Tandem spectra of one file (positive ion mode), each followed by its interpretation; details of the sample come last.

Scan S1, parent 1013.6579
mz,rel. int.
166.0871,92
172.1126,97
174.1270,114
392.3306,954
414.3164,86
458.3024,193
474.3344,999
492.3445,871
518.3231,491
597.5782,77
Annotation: Not annotated. Retention time: 10.0 min.

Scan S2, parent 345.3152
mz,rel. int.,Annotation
81.0700,176,C6H9+
95.0856,403,C7H11+
107.0853,186,C8H11+
109.1012,379,C8H13+
121.1009,270,
123.1168,215,
149.1326,197,C11H17+
163.1481,580,C12H19+
177.1638,999,C13H21+
345.3150,549,precursor
Annotation: Ion formula C24H41O+; adduct and structure open. Retention time: 9.2 min.

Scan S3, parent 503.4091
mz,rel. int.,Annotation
67.0545,69,C5H7+
79.0544,127,C6H7+
93.0698,171,C7H9+
95.0855,67,C7H11+
105.0698,108,C8H9+
107.0854,999,C8H11+
121.1011,162,
131.0854,101,C10H11+
149.0960,690,C10H13O+
167.1066,105,C10H15O2+
Annotation: Ion formula C32H55O4+; adduct and structure open. Retention time: 8.3 min.

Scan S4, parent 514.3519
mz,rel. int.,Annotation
109.1013,164,C8H13+
149.1328,129,C11H17+
163.1481,183,C12H19+
205.1949,227,C15H25+
216.1021,334,C13H14NO2+
218.1177,999,C13H16NO2+
236.1283,145,C13H18NO3+
436.3215,740,C29H42NO2+ (loss of C2H6O3)
454.3311,211,C29H44NO3+ (loss of C2H4O2)
514.3536,132,precursor
Annotation: Ion formula C31H48NO5+; adduct and structure open. Retention time: 9.0 min.

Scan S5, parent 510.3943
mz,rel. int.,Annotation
95.0854,82,C7H11+
152.0707,84,C8H10NO2+
166.0869,193,C9H12NO2+
172.1119,388,C12H14N+
180.1016,168,C10H14NO2+
186.1269,159,C13H16N+
192.1020,76,C11H14NO2+
392.3314,999,C28H42N+
436.3196,74,C29H42NO2+ (loss of C4H10O)
450.3447,85,
Annotation: Ion formula C33H52NO3+; adduct and structure open. Retention time: 9.4 min.

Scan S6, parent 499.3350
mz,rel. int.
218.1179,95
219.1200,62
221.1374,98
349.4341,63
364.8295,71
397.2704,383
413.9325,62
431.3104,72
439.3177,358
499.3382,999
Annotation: Unknown. Retention time: 9.9 min.

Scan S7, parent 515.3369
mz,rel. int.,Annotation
95.0855,259,C7H11+
109.1012,217,C8H13+
123.1167,150,
173.0961,150,C12H13O+
175.0754,158,C11H11O2+
205.1950,265,C15H25+
379.2994,339,C27H39O+
395.2942,230,C27H39O2+
397.3099,999,C27H41O2+
515.3303,141,
Annotation: Ion formula C31H47O6+; adduct and structure open. Retention time: 8.2 min.

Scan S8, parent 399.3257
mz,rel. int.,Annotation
81.0700,500,C6H9+
95.0855,999,C7H11+
107.0854,515,C8H11+
109.1011,861,C8H13+
119.0854,321,C9H11+
121.1011,348,
123.1167,528,
135.1166,330,
137.1323,329,C10H17+
399.3254,696,precursor
Annotation: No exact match. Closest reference: Katonic acid methyl ester, COC(=O)C1(C)CCC2(C)CCC3(C)C(=CCC4C5(C)CCC(O)C(C)(C)C5CCC43C)C2C1 ([M+H-H2O]+ 453.3727), shifted by -54.0470 (-C4H6). Ion formula C27H43O2+. The link is tentative. Retention time: 8.9 min.

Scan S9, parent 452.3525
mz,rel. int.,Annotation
95.0856,42,C7H11+
122.0963,48,C8H12N+
172.1119,843,C12H14N+
173.1196,38,
186.1277,53,C13H16N+
205.1944,50,C15H25+
232.0971,40,
240.1754,41,C17H22N+
392.3309,999,C28H42N+ (loss of C2H4O2)
452.3527,122,precursor
Annotation: Ion formula C30H46NO2+; adduct and structure open. Retention time: 9.4 min.

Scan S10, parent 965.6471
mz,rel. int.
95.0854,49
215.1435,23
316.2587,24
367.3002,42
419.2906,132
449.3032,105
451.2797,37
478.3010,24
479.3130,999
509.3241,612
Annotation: Not annotated. Retention time: 8.2 min.

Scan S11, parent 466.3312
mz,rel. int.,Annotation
95.0854,39,
109.1011,32,
185.0830,25,
204.0656,27,
205.1950,116,C15H25+
220.0967,29,
231.0889,348,C13H13NO3+•
246.1124,999,C14H16NO3+
260.1282,53,C15H18NO3+
466.3324,675,precursor
Annotation: Formula only (level 4): ion C30H44NO3+; adduct uncertain. Retention time: 8.5 min.

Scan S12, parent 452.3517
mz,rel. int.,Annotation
108.0807,135,C7H10N+
122.0963,398,C8H12N+
134.0961,98,C9H12N+
136.1120,104,C9H14N+
148.1120,76,C10H14N+
172.1119,91,C12H14N+
174.1272,65,C12H16N+
240.1748,122,C17H22N+
392.3312,565,C28H42N+ (loss of C2H4O2)
452.3526,999,precursor
Annotation: Ion formula C30H46NO2+; adduct and structure open. Retention time: 10.1 min.

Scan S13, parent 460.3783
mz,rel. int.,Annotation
95.0855,261,C7H11+
109.1012,288,C8H13+
123.1165,183,
137.1325,121,C10H17+
151.1481,150,C11H19+
177.1637,217,C13H21+
191.1432,153,C13H19O+
205.1947,203,C15H25+
351.3036,146,C26H39+
369.3152,999,C26H41O+ (loss of C3H9NO2)
Annotation: Ion formula C29H50NO3+; adduct and structure open. Retention time: 9.2 min.

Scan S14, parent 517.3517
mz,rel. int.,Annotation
95.0855,515,C7H11+
109.1012,500,C8H13+
123.1167,262,
133.1011,610,
151.1481,322,C11H19+
177.0908,331,C11H13O2+
177.1636,402,C13H21+
219.1379,288,C14H19O2+
245.1534,406,C16H21O2+
397.3101,999,C27H41O2+
Annotation: Likely formula C31H48O6 ([M+H]+, ion C31H49O6+). Class: Prenol lipids. Retention time: 8.3 min.

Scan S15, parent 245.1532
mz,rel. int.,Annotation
131.0854,176,C10H11+
145.1010,140,C11H13+
157.1011,170,C12H13+ (loss of C4H8O2)
159.1168,222,C12H15+ (loss of C4H6O2)
171.1167,217,C13H15+ (loss of C3H6O2)
173.1323,190,C13H17+ (loss of C3H4O2)
199.1480,410,C15H19+ (loss of CH2O2)
203.1065,186,C13H15O2+ (loss of C3H6)
227.1430,428,C16H19O+ (loss of H2O)
245.1535,999,precursor
Annotation: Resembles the [M+H-H2O]+ spectrum of parthenolide (C=C1C(=O)OC2C1CCC(C)=CCCC1(C)OC21, m/z 231.1380); the precursor differs by +CH2. Ion formula C16H21O2+. Suggests one more CH2 (methylated form or homolog). The scaffold is a hypothesis. Retention time: 8.6 min.

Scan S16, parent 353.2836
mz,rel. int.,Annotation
95.0855,184,C7H11+
143.0853,161,C11H11+
149.0960,176,C10H13O+
175.1115,210,C12H15O+
177.1637,226,C13H21+
189.1272,204,C13H17O+
201.1271,227,C14H17O+
215.1433,166,C15H19O+
335.2737,163,C25H35+ (loss of H2O)
353.2831,999,precursor
Annotation: Ion formula C25H37O+; adduct and structure open. Retention time: 8.8 min.

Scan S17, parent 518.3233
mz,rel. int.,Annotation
95.0855,29,
194.0939,38,C12H13NNa+
205.1949,34,C15H25+
216.1018,361,C13H14NO2+
230.1175,24,
238.0836,217,C13H13NNaO2+
414.3128,53,C28H41NNa+
436.3205,199,C29H42NO2+ (loss of C2H3NaO2)
458.3025,783,C29H41NNaO2+ (loss of C2H4O2)
518.3234,999,precursor
Annotation: Likely formula C31H45NO4 ([M+Na]+, ion C31H45NNaO4+). Retention time: 8.5 min.

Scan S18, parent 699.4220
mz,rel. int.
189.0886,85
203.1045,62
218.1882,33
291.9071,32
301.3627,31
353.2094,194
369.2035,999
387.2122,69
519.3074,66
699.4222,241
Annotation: Unknown. Retention time: 8.8 min.

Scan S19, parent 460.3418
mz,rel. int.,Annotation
95.0855,136,C7H11+
109.1011,150,C8H13+
177.0908,139,C11H13O2+
179.1065,169,C11H15O2+
191.1065,205,C12H15O2+
191.1792,175,C14H23+
205.1949,301,C15H25+
219.1380,173,C14H19O2+
233.1535,136,C15H21O2+
383.2942,999,C26H39O2+ (loss of C2H7NO2)
Annotation: Ion formula C28H46NO4+; adduct and structure open. Retention time: 8.3 min.

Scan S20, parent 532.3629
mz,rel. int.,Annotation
81.0698,150,C6H9+
95.0855,286,C7H11+
109.1011,230,C8H13+
123.1165,175,
151.1480,190,C11H19+
175.0751,480,C11H11O2+
189.0910,300,C12H13O2+
205.1961,249,
395.2945,999,C27H39O2+
397.3089,277,C27H41O2+
Annotation: Ion formula C31H50NO6+; adduct and structure open. Retention time: 8.2 min.

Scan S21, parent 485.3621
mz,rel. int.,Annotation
81.0700,123,C6H9+
95.0855,317,C7H11+
109.1012,253,C8H13+
159.0804,164,C11H11O+
177.0909,139,C11H13O2+
205.1222,614,C13H17O2+
205.1950,407,C15H25+
379.2990,303,C27H39O+
397.3090,176,C27H41O2+ (loss of C4H8O2)
425.3421,999,C29H45O2+ (loss of C2H4O2)
Annotation: Ion formula C31H49O4+; adduct and structure open. Retention time: 8.4 min.

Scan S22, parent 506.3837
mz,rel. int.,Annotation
95.0855,163,C7H11+
109.1012,161,C8H13+
121.1012,155,
163.1481,155,C12H19+
177.1637,303,C13H21+
189.1637,384,C14H21+
297.2576,999,C22H33+
315.2681,188,C22H35O+
351.3044,142,
369.3152,340,C26H41O+
Annotation: Likely formula C30H48O5 ([M+NH4]+, ion C30H52NO5+). Retention time: 8.8 min.

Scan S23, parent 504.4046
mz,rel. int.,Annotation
95.0856,122,C7H11+
109.1012,120,C8H13+
123.1166,78,
163.1479,68,C12H19+
177.1638,74,C13H21+
205.1951,79,C15H25+
217.1582,72,C15H21O+
231.1740,126,C16H23O+
351.3047,226,
369.3151,999,C26H41O+
Annotation: Ion formula C31H54NO4+; adduct and structure open. Retention time: 8.8 min.

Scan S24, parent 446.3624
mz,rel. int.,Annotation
83.0856,151,C6H11+
95.0855,260,C7H11+
109.1011,265,C8H13+
121.0647,149,C8H9O+
123.1167,170,
151.1480,145,C11H19+
177.1636,205,C13H21+
205.1949,249,C15H25+
351.3044,173,C26H39+ (loss of C2H9NO3)
369.3150,999,C26H41O+ (loss of C2H7NO2)
Annotation: Likely formula C28H44O3 ([M+NH4]+, ion C28H48NO3+). Retention time: 9.0 min.
Chance of each structure for C28H44O3 [M+NH4]+: CCC1(C)CCCC2(C)C1CCC1(C)C3CC=C(C(C)=O)CC3(C)C(OC(C)=O)CC21: 19% | something else: 81%

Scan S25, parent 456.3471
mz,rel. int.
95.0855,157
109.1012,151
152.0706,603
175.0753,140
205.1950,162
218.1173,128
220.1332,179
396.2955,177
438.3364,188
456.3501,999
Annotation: No confident match or formula. Retention time: 8.1 min.

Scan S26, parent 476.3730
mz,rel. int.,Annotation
95.0855,349,C7H11+
107.0854,207,C8H11+
109.1011,408,C8H13+
123.1167,256,
151.1481,320,C11H19+
175.1479,258,C13H19+
221.1535,504,C14H21O2+
235.1694,259,C15H23O2+
289.2162,221,C19H29O2+
399.3253,999,C27H43O2+ (loss of C2H7NO2)
Annotation: Ion formula C29H50NO4+; adduct and structure open. Retention time: 8.9 min.

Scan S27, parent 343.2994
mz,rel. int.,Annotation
81.0700,207,C6H9+
95.0854,421,C7H11+
109.1010,350,C8H13+
123.1167,240,
135.1168,191,
137.0960,270,C9H13O+
149.1324,210,C11H17+
163.1479,211,C12H19+
325.2887,339,C24H37+ (loss of H2O)
343.2992,999,precursor
Annotation: Ion formula C24H39O+; adduct and structure open. Class: Steroids and steroid derivatives. Retention time: 8.5 min.

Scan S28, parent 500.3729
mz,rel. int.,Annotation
95.0854,166,C7H11+
109.1012,178,C8H13+
179.1065,167,C11H15O2+
191.1065,176,C12H15O2+
205.1949,205,C15H25+
219.1378,147,C14H19O2+
219.2105,334,C16H27+
233.1538,133,C15H21O2+
247.1694,145,C16H23O2+
397.3098,999,C27H41O2+
Annotation: Ion formula C31H50NO4+; adduct and structure open. Retention time: 8.6 min.

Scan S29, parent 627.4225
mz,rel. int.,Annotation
59.8947,8,
81.0703,13,C6H9+
82.0388,8,
95.0856,16,C7H11+
123.1168,17,
141.0521,216,C5H10NaO3+
292.1790,12,
391.2944,15,
509.3597,202,C31H50NaO4+
627.4227,999,precursor
Annotation: Likely formula C36H60O7 ([M+Na]+, ion C36H60NaO7+). Retention time: 8.2 min.

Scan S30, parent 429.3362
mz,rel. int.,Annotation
81.0700,254,C6H9+
95.0855,489,C7H11+
107.0854,216,C8H11+
109.1011,330,C8H13+
121.1011,247,
125.0961,203,C8H13O+
173.1324,332,C13H17+
177.1637,999,C13H21+
351.3046,261,C26H39+ (loss of C2H6O3)
369.3152,900,C26H41O+ (loss of C2H4O2)
Annotation: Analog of 2a-Acetoxy-3,22-stictandione (CC(=O)OC1CC2(C)C(CCC3(C)C2CCC2C4(C)CCC(C)(C)C(=O)C4CCC23C)C(C)(C)C1=O); mass difference -70.0419, -C4H6O. Ion C28H45O3+, neutral C28H44O3. The link is tentative. Retention time: 8.3 min.

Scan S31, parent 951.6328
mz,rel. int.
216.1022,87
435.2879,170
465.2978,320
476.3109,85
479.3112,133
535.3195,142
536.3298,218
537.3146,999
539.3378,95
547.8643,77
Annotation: No annotation. Retention time: 8.3 min.

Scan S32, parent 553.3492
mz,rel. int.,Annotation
95.0858,42,C7H11+
101.0793,34,
114.1027,104,
223.1064,45,
262.2694,35,
419.2907,85,C27H40NaO2+
479.3136,130,
493.3291,190,C30H46NaO4+ (loss of C2H4O2)
493.4270,123,
553.3496,999,precursor
Annotation: Ion formula C32H50NaO6+; adduct and structure open. Retention time: 8.4 min.
Chance of each structure for C32H50O6 [M+Na]+: CCC(=O)OC1CC2C3(C)CCC4C(C)(CC)CCCC4(C)C3CC(OC(C)=O)C2(C)C(C=O)C1C(C)=O: 20% | something else: 80%

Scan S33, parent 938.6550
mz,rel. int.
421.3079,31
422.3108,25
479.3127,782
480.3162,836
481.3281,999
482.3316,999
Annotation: Unassigned. Retention time: 8.9 min.

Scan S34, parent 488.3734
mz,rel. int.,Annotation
95.0855,259,C7H11+
109.1011,308,C8H13+
123.1167,232,
191.1065,243,C12H15O2+
193.1221,213,C12H17O2+
205.1223,224,C13H17O2+
219.2106,343,C16H27+
233.1538,205,C15H21O2+
247.1690,230,C16H23O2+
411.3256,999,C28H43O2+ (loss of C2H7NO2)
Annotation: Ion formula C30H50NO4+; adduct and structure open. Retention time: 8.8 min.

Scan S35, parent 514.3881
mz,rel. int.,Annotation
95.0855,337,C7H11+
109.1012,464,C8H13+
149.1325,241,C11H17+
205.1952,429,C15H25+
216.1019,321,C13H14NO2+
218.1175,787,C13H16NO2+
219.2108,461,C16H27+
397.3098,999,C27H41O2+
411.3256,374,C28H43O2+
436.3208,497,C29H42NO2+ (loss of C3H10O2)
Annotation: Ion formula C32H52NO4+; adduct and structure open. Retention time: 8.8 min.

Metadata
Source given for the study: environmental samples
Acquired on: Q Exactive
Method: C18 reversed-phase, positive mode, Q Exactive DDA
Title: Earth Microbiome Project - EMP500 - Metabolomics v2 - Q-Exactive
